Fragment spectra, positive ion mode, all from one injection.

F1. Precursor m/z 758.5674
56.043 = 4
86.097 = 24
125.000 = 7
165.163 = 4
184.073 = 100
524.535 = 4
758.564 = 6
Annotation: PC 34:2, C42H80NO8P, [M+H]+; phosphatidylcholine by its class-specific fragments. Elutes at 19.7 min.
Fragment ions: m/z 86.097 C5H12N+; m/z 125.000 C2H6O4P+; m/z 165.163 C12H21+; m/z 184.073 C5H15NO4P+; m/z 758.564 C42H81NO8P+ (precursor)

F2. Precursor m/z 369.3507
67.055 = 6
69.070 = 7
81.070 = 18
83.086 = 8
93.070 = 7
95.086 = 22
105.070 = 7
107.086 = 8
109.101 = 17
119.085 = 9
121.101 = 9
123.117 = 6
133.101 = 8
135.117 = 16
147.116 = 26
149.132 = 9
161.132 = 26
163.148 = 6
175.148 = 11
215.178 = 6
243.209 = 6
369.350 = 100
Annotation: Composition C27H45+; not identified further. Class: Steroids and steroid derivatives. May be an in-source fragment. Elutes at 19.3 min.
Fragment ions: m/z 67.055 C5H7+; m/z 69.070 C5H9+; m/z 81.070 C6H9+; m/z 83.086 C6H11+; m/z 93.070 C7H9+; m/z 95.086 C7H11+; m/z 105.070 C8H9+; m/z 107.086 C8H11+; m/z 109.101 C8H13+; m/z 119.085 C9H11+; m/z 121.101 C9H13+; m/z 123.117 C9H15+; m/z 133.101 C10H13+; m/z 135.117 C10H15+; m/z 147.116 C11H15+; m/z 149.132 C11H17+; m/z 161.132 C12H17+; m/z 163.148 C12H19+; m/z 175.148 C13H19+; m/z 369.350 C27H45+ (precursor)

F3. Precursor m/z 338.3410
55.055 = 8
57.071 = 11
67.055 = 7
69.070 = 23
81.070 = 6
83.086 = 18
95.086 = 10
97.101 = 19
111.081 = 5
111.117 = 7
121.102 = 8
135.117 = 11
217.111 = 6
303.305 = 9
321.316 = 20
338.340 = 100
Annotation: Tentative: FA 22:1 amide (C22H43NO, [M+H]+). Compound class: fatty acid amide. Elutes at 19.7 min.
Fragment ions: m/z 55.055 C4H7+; m/z 57.071 C4H9+; m/z 67.055 C5H7+; m/z 69.070 C5H9+; m/z 81.070 C6H9+; m/z 83.086 C6H11+; m/z 95.086 C7H11+; m/z 97.101 C7H13+; m/z 111.081 C7H11O+; m/z 111.117 C8H15+; m/z 121.102 C9H13+; m/z 135.117 C10H15+; m/z 303.305 C22H39+; m/z 321.316 C22H41O+; m/z 338.340 C22H44NO+ (precursor)

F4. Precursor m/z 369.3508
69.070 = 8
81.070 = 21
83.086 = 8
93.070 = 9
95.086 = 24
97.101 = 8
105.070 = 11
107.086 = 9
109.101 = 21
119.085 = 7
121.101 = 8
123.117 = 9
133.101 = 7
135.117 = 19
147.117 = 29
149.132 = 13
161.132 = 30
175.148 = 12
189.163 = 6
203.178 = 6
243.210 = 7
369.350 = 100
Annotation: Composition C27H45+; not identified further. Class: Steroids and steroid derivatives. Elutes at 19.6 min.
Fragment ions: m/z 69.070 C5H9+; m/z 81.070 C6H9+; m/z 83.086 C6H11+; m/z 93.070 C7H9+; m/z 95.086 C7H11+; m/z 97.101 C7H13+; m/z 105.070 C8H9+; m/z 107.086 C8H11+; m/z 109.101 C8H13+; m/z 119.085 C9H11+; m/z 121.101 C9H13+; m/z 123.117 C9H15+; m/z 133.101 C10H13+; m/z 135.117 C10H15+; m/z 147.117 C11H15+; m/z 149.132 C11H17+; m/z 161.132 C12H17+; m/z 175.148 C13H19+; m/z 189.163 C14H21+; m/z 243.210 C18H27+; m/z 369.350 C27H45+ (precursor)

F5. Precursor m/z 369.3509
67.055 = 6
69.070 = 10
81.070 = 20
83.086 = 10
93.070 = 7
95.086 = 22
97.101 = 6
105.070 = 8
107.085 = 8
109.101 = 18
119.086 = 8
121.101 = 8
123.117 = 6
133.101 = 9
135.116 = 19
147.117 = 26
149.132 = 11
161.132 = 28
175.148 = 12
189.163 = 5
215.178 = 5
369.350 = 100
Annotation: Composition C27H45+; not identified further. Class: Steroids and steroid derivatives. May be an in-source fragment. Elutes at 19.8 min.
Fragment ions: m/z 67.055 C5H7+; m/z 69.070 C5H9+; m/z 81.070 C6H9+; m/z 83.086 C6H11+; m/z 93.070 C7H9+; m/z 95.086 C7H11+; m/z 97.101 C7H13+; m/z 105.070 C8H9+; m/z 107.085 C8H11+; m/z 109.101 C8H13+; m/z 119.086 C9H11+; m/z 121.101 C9H13+; m/z 123.117 C9H15+; m/z 133.101 C10H13+; m/z 135.116 C10H15+; m/z 147.117 C11H15+; m/z 149.132 C11H17+; m/z 161.132 C12H17+; m/z 175.148 C13H19+; m/z 189.163 C14H21+; m/z 369.350 C27H45+ (precursor)

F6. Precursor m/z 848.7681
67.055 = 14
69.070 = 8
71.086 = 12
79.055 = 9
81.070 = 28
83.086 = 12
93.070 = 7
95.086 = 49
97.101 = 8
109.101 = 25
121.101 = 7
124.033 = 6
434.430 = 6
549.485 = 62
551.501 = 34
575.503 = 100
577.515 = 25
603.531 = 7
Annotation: Lipid: TG 50:2 (C53H98O6, [M+NH4]+). Elutes at 19.4 min.
Fragment ions: m/z 67.055 C5H7+; m/z 69.070 C5H9+; m/z 71.086 C5H11+; m/z 79.055 C6H7+; m/z 81.070 C6H9+; m/z 83.086 C6H11+; m/z 93.070 C7H9+; m/z 95.086 C7H11+; m/z 97.101 C7H13+; m/z 109.101 C8H13+; m/z 121.101 C9H13+; m/z 575.503 C37H67O4+

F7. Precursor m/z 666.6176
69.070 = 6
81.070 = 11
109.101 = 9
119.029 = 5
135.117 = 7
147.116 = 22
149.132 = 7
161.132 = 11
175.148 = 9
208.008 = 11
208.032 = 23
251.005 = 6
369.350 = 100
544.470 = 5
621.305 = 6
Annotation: Fragments are those of a cholesteryl ester. Mass fits CE 18:2, C45H76O2, as [M+NH4]+. Elutes at 19.5 min.
Fragment ions: m/z 69.070 C5H9+; m/z 81.070 C6H9+; m/z 109.101 C8H13+; m/z 135.117 C10H15+; m/z 147.116 C11H15+; m/z 149.132 C11H17+; m/z 161.132 C12H17+; m/z 175.148 C13H19+

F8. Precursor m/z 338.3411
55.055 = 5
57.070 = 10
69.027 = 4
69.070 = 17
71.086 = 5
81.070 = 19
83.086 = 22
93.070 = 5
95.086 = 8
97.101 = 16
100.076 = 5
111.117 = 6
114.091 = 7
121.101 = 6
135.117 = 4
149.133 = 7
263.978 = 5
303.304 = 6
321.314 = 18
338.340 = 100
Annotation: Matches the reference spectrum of FA 22:1 amide: C22H43NO, ion [M+H]+. Compound class: fatty acid amide. Elutes at 20.0 min.
Fragment ions: m/z 55.055 C4H7+; m/z 57.070 C4H9+; m/z 69.070 C5H9+; m/z 71.086 C5H11+; m/z 81.070 C6H9+; m/z 83.086 C6H11+; m/z 93.070 C7H9+; m/z 95.086 C7H11+; m/z 97.101 C7H13+; m/z 100.076 C5H10NO+; m/z 111.117 C8H15+; m/z 114.091 C6H12NO+; m/z 121.101 C9H13+; m/z 135.117 C10H15+; m/z 149.133 C11H17+; m/z 303.304 C22H39+; m/z 338.340 C22H44NO+ (precursor)

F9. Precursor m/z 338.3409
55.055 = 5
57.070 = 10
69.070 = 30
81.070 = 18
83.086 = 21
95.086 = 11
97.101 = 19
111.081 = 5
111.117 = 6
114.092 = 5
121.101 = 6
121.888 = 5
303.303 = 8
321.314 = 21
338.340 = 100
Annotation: [M+H]+ of FA 22:1 amide, C22H43NO. Elutes at 19.3 min.
Fragment ions: m/z 55.055 C4H7+; m/z 57.070 C4H9+; m/z 69.070 C5H9+; m/z 81.070 C6H9+; m/z 83.086 C6H11+; m/z 95.086 C7H11+; m/z 97.101 C7H13+; m/z 111.081 C7H11O+; m/z 111.117 C8H15+; m/z 114.092 C6H12NO+; m/z 121.101 C9H13+; m/z 338.340 C22H44NO+ (precursor)

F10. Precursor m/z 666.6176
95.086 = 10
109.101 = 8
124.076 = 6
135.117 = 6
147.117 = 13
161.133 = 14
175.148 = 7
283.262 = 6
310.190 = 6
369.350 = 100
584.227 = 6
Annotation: Lipid: CE 18:2 (C45H76O2, [M+NH4]+). Elutes at 19.7 min.
Fragment ions: m/z 95.086 C7H11+; m/z 109.101 C8H13+; m/z 124.076 C7H10NO+; m/z 135.117 C10H15+; m/z 147.117 C11H15+; m/z 161.133 C12H17+; m/z 175.148 C13H19+; m/z 283.262 C18H35O2+; m/z 369.350 C27H45+

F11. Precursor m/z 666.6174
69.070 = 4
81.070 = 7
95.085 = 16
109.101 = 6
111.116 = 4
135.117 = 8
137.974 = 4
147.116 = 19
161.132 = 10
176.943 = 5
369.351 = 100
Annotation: Lipid: CE 18:2 (C45H76O2, [M+NH4]+). Elutes at 19.3 min.
Fragment ions: m/z 81.070 C6H9+; m/z 95.085 C7H11+; m/z 109.101 C8H13+; m/z 111.116 C8H15+; m/z 135.117 C10H15+; m/z 147.116 C11H15+; m/z 161.132 C12H17+; m/z 369.351 C27H45+

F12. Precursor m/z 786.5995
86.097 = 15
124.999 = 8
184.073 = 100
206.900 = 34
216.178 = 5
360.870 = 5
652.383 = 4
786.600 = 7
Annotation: phosphatidylcholine; PC 36:2; C44H84NO8P; [M+H]+. Only the total of carbons and double bonds is known. Elutes at 19.8 min.
Fragment ions: m/z 86.097 C5H12N+; m/z 124.999 C2H6O4P+; m/z 184.073 C5H15NO4P+; m/z 786.600 C44H85NO8P+ (precursor)

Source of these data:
Species: Homo sapiens
MS platform: Q-Exactive HF
Time: after training
Treatment: after mindfulness training
Project: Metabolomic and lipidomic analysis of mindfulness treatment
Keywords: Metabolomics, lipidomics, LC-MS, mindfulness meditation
